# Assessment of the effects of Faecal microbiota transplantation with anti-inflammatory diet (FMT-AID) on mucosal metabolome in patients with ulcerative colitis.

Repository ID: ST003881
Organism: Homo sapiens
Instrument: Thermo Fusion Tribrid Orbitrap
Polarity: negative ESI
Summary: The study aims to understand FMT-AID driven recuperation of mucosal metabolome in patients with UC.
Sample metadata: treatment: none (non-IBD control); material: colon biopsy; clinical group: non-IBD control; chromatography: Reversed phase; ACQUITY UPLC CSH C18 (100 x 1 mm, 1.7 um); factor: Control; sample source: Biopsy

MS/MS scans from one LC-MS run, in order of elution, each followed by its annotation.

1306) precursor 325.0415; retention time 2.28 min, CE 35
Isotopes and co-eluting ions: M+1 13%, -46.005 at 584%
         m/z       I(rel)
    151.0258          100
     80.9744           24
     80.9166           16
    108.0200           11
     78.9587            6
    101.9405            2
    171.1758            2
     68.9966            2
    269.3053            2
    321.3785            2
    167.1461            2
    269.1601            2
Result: Ion formula C10H6N8NaO4-; adduct and structure open. This ion alone may not settle the call. Confidence 0.93.
Annotated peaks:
  108.0200 C4H2N3O-
  151.0258 C5H3N4O2-

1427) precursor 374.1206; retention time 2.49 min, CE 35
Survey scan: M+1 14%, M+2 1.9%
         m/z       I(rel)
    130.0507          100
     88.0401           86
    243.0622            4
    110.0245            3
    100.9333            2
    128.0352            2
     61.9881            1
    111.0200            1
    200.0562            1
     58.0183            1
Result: Formula C14H21N3O9 ([M-H]-), rings plus double bonds: 6. No structure assigned.
Annotated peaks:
  88.0401 C3H6NO2-
  130.0507 C5H8NO3-

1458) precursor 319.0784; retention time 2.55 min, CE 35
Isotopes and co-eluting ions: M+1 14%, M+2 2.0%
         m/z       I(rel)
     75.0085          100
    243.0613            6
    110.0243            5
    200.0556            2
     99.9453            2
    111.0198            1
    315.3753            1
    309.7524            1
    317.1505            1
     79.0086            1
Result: Best ion formula, uncertain: C11H15N2O9-. Confidence 0.89.
Annotated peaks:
  75.0085 C2H3O3-
  110.0243 C5H4NO2-
  243.0613 C9H11N2O6- (C2H4O3 lost)

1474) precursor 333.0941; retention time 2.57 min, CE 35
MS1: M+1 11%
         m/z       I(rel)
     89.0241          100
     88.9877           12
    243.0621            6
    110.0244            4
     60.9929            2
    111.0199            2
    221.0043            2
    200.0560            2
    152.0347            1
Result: Likely formula C12H18N2O9 ([M-H]-, ion C12H17N2O9-). Confidence 0.82.
Annotated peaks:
  88.9877 C2HO4-
  89.0241 C3H5O3-
  243.0621 C9H11N2O6- (C3H6O3 lost)

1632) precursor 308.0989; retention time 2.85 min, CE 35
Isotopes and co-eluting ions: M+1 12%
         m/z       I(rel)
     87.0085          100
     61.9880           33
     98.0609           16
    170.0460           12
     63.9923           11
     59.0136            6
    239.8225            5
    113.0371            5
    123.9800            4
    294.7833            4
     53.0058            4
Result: Ion formula C11H18NO9-; adduct and structure open. Likely class: Organooxygen compounds. Confidence 1.00.
Annotated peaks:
  59.0136 C2H3O2-
  87.0085 C3H3O3-
  98.0609 C5H8NO-
  170.0460 C7H8NO4-

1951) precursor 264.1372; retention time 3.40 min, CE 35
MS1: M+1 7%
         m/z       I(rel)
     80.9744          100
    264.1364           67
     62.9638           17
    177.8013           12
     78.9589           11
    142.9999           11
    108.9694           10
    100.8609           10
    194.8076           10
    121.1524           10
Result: Likely formula C11H24NO4P ([M-H]-, ion C11H23NO4P-). Confidence 0.95.
Candidates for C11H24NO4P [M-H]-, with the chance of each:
  CCCCCCCCCCNC(=O)P(=O)(O)O (in silico): 0.14
  something else: 0.86
Annotated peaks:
  78.9589 O3P-
  80.9744 H2O3P-
  108.9694 CH2O4P-
  264.1364 C11H23NO4P- (precursor)

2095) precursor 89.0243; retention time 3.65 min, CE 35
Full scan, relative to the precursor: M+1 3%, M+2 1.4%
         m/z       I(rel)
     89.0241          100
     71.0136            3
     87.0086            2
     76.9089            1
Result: Ion formula C3H5O3-; adduct and structure open. May be an in-source fragment. Confidence 0.92.
Annotated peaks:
  71.0136 C3H3O2- (H2O lost)
  89.0241 C3H5O3- (precursor)

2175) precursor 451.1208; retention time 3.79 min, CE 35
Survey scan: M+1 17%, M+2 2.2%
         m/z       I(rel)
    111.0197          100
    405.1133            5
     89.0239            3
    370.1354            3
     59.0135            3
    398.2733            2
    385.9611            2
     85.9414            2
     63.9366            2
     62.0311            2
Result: Likely formula C15H22N2O11 ([M+HCOO]-, ion C16H23N2O13-). Confidence 0.99.
Annotated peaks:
  111.0197 C4H3N2O2-
  405.1133 C15H21N2O11- (CH2O2 lost)

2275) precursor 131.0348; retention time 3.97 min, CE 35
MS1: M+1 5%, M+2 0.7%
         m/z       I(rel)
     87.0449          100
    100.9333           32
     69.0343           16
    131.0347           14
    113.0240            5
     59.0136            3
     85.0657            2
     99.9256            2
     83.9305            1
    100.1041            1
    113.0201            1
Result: Ion formula C5H7O4-; adduct and structure open. Likely class: Fatty Acyls. Confidence 1.00.
Annotated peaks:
  69.0343 C4H5O- (CH2O3 lost)
  87.0449 C4H7O2- (CO2 lost)
  113.0240 C5H5O3- (H2O lost)
  131.0347 C5H7O4- (precursor)

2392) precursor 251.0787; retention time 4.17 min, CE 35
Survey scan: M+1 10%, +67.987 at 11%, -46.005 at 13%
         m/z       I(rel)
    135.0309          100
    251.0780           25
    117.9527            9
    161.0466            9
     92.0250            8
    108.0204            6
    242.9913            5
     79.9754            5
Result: Ion formula C10H11N4O4-; adduct and structure open. Likely class: Purine nucleosides. Confidence 1.00.
Annotated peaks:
  92.0250 C4H2N3-
  108.0204 C4H2N3O-
  135.0309 C5H3N4O-
  161.0466 C7H5N4O- (C3H6O3 lost)
  251.0780 C10H11N4O4- (precursor)

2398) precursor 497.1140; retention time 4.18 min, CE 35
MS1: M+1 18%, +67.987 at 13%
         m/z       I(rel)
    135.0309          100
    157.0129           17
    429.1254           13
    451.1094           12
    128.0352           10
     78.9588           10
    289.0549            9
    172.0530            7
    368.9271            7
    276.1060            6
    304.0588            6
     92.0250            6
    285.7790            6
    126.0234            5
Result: Ion formula C17H22N4NaO12-; adduct and structure open. Likely class: Purine nucleosides. This ion alone may not settle the call. Confidence 0.96.
Annotated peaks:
  92.0250 C4H2N3-
  128.0352 C5H6NO3-
  135.0309 C5H3N4O-
  429.1254 C16H21N4O10- (CHNaO2 lost)

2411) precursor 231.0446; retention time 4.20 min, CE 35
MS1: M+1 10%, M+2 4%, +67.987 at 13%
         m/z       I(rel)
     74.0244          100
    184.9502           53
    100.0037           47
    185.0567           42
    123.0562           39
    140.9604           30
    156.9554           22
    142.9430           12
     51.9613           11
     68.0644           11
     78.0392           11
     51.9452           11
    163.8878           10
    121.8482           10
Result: Likely formula C8H12N2O4S ([M-H]-, ion C8H11N2O4S-). Likely class: Carboxylic acids and derivatives. Confidence 0.93.
Candidates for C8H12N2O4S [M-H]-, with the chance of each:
  2-[(3-acetyl-1,3-thiazolidine-4-carbonyl)amino]acetic acid, CC(=O)N1CSCC1C(=O)NCC(=O)O: 0.47
  O=C(O)CNC(=O)CC(=O)C1CSCN1 (in silico): 0.05
  something else: 0.48
Annotated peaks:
  74.0244 C2H4NO2-
  100.0037 C3H2NO3-
  123.0562 C6H7N2O-
  185.0567 C7H9N2O4- (CH2S lost)

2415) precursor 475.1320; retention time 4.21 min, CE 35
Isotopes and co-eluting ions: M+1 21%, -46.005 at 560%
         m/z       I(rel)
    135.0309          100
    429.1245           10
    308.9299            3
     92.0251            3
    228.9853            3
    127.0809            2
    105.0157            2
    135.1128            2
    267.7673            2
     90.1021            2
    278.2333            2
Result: Ion formula C17H23N4O12-; adduct and structure open. Likely class: Purine nucleosides. Confidence 0.99.
Annotated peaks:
  135.0309 C5H3N4O-
  429.1245 C16H21N4O10- (CH2O2 lost)

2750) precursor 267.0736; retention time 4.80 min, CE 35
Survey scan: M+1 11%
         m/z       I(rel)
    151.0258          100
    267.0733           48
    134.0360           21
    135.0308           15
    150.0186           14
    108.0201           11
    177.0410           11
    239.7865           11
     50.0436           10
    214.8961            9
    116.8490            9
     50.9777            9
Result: Likely formula C10H12N4O5 ([M-H]-, ion C10H11N4O5-). Likely class: Purine nucleosides. Confidence 0.97.
Candidates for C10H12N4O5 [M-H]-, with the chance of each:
  O=c1[nH]c2cn(C3CC(O)C(CO)O3)c(=O)nc2[nH]1: 0.13
  O=c1[nH]c(=O)c2ncn(C3CC(O)C(CO)O3)c2[nH]1: 0.09
  O=c1ncc2[nH]c(=O)n(C3CC(O)C(CO)O3)c2[nH]1: 0.08
  O=c1[nH]c(=O)n(C2CC(O)C(CO)O2)c2nc[nH]c12: 0.08
  O=c1[nH]c2ncn(C3CC(O)C(CO)O3)c(=O)c2[nH]1: 0.08
  something else: 0.54
Annotated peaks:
  108.0201 C4H2N3O-
  134.0360 C6H4N3O-
  135.0308 C5H3N4O-
  150.0186 C7H4NO3-
  151.0258 C5H3N4O2-
  177.0410 C7H5N4O2- (C3H6O3 lost)
  267.0733 C10H11N4O5- (precursor)

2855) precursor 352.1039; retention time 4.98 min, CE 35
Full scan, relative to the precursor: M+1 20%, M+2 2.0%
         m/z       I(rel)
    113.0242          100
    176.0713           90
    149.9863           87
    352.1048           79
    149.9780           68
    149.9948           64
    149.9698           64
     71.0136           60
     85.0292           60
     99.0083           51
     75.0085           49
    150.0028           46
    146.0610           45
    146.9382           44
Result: Likely formula C16H19NO8 ([M-H]-, ion C16H18NO8-). Confidence 0.94.
Candidates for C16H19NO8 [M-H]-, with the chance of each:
  O=C(O)C1OC(Oc2ccc3[nH]cc(CCO)c3c2)C(O)C(O)C1O: 0.10
  something else: 0.90
Annotated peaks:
  71.0136 C3H3O2-
  75.0085 C2H3O3-
  85.0292 C4H5O2-
  99.0083 C4H3O3-
  113.0242 C5H5O3-
  146.0610 C9H8NO-
  176.0713 C10H10NO2-
  352.1048 C16H18NO8- (precursor)

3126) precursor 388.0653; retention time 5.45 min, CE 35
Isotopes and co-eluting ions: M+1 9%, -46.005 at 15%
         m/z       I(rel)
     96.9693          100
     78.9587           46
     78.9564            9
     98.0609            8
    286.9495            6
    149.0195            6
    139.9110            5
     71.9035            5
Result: Ion formula C11H19NO12P-; adduct and structure open. Confidence 0.96.
Annotated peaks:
  78.9587 O3P-
  96.9693 H2O4P-
  98.0609 C5H8NO-

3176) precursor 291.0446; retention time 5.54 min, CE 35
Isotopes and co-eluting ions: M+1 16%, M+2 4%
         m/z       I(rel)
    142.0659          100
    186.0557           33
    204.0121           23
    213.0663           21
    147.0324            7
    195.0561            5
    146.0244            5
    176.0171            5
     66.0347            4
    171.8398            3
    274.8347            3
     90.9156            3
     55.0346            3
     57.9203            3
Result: Likely formula C13H12N2O4S ([M-H]-, ion C13H11N2O4S-). Confidence 0.72.
Annotated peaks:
  66.0347 C4H4N-
  142.0659 C10H8N-
  176.0171 C9H6NOS-
  186.0557 C11H8NO2-
  195.0561 C12H7N2O- (CH4O3S lost)
  204.0121 C10H6NO2S- (C3H5NO2 lost)
  213.0663 C12H9N2O2- (CH2O2S lost)

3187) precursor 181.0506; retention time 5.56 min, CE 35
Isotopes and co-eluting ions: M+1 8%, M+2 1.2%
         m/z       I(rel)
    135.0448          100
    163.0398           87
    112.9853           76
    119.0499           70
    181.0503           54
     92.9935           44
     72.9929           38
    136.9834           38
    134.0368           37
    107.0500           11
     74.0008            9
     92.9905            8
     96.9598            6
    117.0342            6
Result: Ion formula C9H9O4-; adduct and structure open. Likely class: Phenylpropanoic acids. Confidence 1.00.
Annotated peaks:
  72.9929 C2HO3-
  107.0500 C7H7O- (C2H2O3 lost)
  117.0342 C8H5O- (CH2O2 + H2O lost)
  119.0499 C8H7O- (CH2O3 lost)
  134.0368 C8H6O2-•
  135.0448 C8H7O2- (CH2O2 lost)
  163.0398 C9H7O3- (H2O lost)
  181.0503 C9H9O4- (precursor)

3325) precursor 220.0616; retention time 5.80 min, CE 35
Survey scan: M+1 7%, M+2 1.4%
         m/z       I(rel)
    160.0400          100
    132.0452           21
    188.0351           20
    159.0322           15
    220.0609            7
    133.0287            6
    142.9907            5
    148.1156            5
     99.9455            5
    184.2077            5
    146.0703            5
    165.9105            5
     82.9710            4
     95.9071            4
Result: Ion formula C11H10NO4-; adduct and structure open. Confidence 1.00.
Annotated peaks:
  132.0452 C8H6NO- (C3H4O3 lost)
  133.0287 C8H5O2- (C3H5NO2 lost)
  159.0322 C9H5NO2-•
  160.0400 C9H6NO2- (C2H4O2 lost)
  188.0351 C10H6NO3- (CH4O lost)
  220.0609 C11H10NO4- (precursor)

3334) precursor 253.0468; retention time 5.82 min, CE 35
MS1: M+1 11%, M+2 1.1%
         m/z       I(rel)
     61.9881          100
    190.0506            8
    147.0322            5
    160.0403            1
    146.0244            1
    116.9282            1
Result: Ion formula C10H9N2O6-; adduct and structure open. Confidence 0.99.

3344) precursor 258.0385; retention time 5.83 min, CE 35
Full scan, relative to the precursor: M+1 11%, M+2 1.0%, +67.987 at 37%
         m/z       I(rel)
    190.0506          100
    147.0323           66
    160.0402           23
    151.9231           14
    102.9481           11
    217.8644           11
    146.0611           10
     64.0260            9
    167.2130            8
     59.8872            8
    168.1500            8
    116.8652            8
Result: Likely formula C10H9NO3 ([M-H+HCOONa]-, ion C11H9NNaO5-). This ion alone may not settle the call. Confidence 0.92.
Annotated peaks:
  146.0611 C9H8NO-
  147.0323 C8H5NO2-•
  160.0402 C9H6NO2- (C2H3NaO3 lost)
  190.0506 C10H8NO3- (CHNaO2 lost)

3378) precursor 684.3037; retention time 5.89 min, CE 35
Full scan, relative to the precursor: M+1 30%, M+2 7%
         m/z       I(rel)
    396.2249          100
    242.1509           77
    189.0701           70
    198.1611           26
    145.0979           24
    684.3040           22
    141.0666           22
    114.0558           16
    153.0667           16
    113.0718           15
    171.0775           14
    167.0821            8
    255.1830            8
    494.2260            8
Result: Likely formula C29H47N7O10S ([M-H]-, ion C29H46N7O10S-). Likely class: Polypeptides. Confidence 0.92.
Candidates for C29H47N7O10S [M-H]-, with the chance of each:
  CSCCC(NC(C)=O)C(=O)NC(CC(=O)O)C(=O)N1CCCC1C(=O)NCC(=O)N1CCCC1C(=O)NC(CCCCN)C(=O)O (in silico): 0.19
  something else: 0.81
Annotated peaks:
  113.0718 C5H9N2O-
  114.0558 C5H8NO2-
  141.0666 C6H9N2O2-
  145.0979 C6H13N2O2-
  153.0667 C7H9N2O2-
  167.0821 C8H11N2O2-
  171.0775 C7H11N2O3-
  198.1611 C10H20N3O-
  242.1509 C11H20N3O3-
  255.1830 C12H23N4O2-
  396.2249 C18H30N5O5-
  684.3040 C29H46N7O10S- (precursor)

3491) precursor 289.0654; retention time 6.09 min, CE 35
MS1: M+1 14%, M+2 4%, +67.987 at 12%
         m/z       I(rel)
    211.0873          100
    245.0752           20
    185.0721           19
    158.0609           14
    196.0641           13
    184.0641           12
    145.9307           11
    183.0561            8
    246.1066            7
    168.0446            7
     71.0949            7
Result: Ion formula C14H13N2O3S-; adduct and structure open. Confidence 0.99.
Annotated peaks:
  158.0609 C10H8NO-
  168.0446 C11H6NO-
  183.0561 C11H7N2O-
  184.0641 C11H8N2O-•
  185.0721 C11H9N2O-
  196.0641 C12H8N2O-•
  211.0873 C13H11N2O- (CH2O2S lost)
  245.0752 C13H13N2OS- (CO2 lost)

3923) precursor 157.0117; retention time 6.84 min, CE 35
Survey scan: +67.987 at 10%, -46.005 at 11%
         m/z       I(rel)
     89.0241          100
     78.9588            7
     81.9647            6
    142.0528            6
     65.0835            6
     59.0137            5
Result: Ion formula C4H6NaO5-; adduct and structure open. This ion alone may not settle the call. Confidence 0.92.
Annotated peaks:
  59.0137 C2H3O2- (C2H3NaO3 lost)
  89.0241 C3H5O3- (CHNaO2 lost)

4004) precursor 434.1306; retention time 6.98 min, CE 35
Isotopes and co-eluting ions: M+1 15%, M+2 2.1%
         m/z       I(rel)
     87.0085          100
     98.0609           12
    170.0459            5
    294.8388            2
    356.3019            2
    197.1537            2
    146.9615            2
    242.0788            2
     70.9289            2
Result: Best ion formula, uncertain: C17H24NO12-. Confidence 0.72.
Candidates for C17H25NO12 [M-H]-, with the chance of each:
  CC(=O)NC1C(O)CC(O)(C(=O)O)OC1C(OC(C)=O)C(COC(C)=O)OC(C)=O: 0.33
  something else: 0.67
Annotated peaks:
  87.0085 C3H3O3-
  98.0609 C5H8NO-
  170.0459 C7H8NO4-

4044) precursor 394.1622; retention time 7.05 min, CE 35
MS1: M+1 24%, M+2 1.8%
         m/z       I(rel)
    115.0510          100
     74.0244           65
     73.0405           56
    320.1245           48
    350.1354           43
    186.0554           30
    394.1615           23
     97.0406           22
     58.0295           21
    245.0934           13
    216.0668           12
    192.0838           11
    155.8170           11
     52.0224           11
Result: Ion formula C18H24N3O7-; adduct and structure open. Likely class: Polypeptides. Confidence 1.00.
Annotated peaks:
  58.0295 C2H4NO-
  73.0405 C2H5N2O-
  74.0244 C2H4NO2-
  97.0406 C4H5N2O-
  115.0510 C4H7N2O2-
  186.0554 C11H8NO2-
  216.0668 C12H10NO3-
  245.0934 C13H13N2O3-
  320.1245 C15H18N3O5- (C3H6O2 lost)
  350.1354 C16H20N3O6- (C2H4O lost)
  394.1615 C18H24N3O7- (precursor)

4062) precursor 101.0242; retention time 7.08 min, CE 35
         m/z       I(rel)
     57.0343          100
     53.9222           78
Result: Ion formula C4H5O3-; adduct and structure open. May be an in-source fragment. Confidence 0.94.
Annotated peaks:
  57.0343 C3H5O- (CO2 lost)

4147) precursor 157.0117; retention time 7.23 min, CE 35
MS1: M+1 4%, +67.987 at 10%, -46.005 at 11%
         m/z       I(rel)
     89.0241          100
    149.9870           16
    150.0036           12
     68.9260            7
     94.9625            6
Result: Ion formula C4H6NaO5-; adduct and structure open. This ion alone may not settle the call. Confidence 0.93.
Annotated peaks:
  89.0241 C3H5O3- (CHNaO2 lost)

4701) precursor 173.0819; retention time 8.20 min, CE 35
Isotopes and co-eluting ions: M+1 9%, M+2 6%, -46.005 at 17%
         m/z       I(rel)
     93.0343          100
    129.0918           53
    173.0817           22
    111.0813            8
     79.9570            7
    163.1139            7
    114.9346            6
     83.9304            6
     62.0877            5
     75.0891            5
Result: Ion formula C8H13O4-; adduct and structure open. Confidence 0.99.
Annotated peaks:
  93.0343 C6H5O- (C2H8O3 lost)
  111.0813 C7H11O- (CH2O3 lost)
  129.0918 C7H13O2- (CO2 lost)
  173.0817 C8H13O4- (precursor)

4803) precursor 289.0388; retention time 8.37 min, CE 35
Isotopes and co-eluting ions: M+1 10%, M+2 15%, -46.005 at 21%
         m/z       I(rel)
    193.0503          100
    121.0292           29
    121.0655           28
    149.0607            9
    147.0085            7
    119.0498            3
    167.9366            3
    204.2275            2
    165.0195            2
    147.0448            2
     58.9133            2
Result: Precursor ion composition C11H13O7S-; no structure assigned.
Annotated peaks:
  121.0292 C7H5O2-
  121.0655 C8H9O-
  149.0607 C9H9O2-
  193.0503 C10H9O4- (CH4O3S lost)
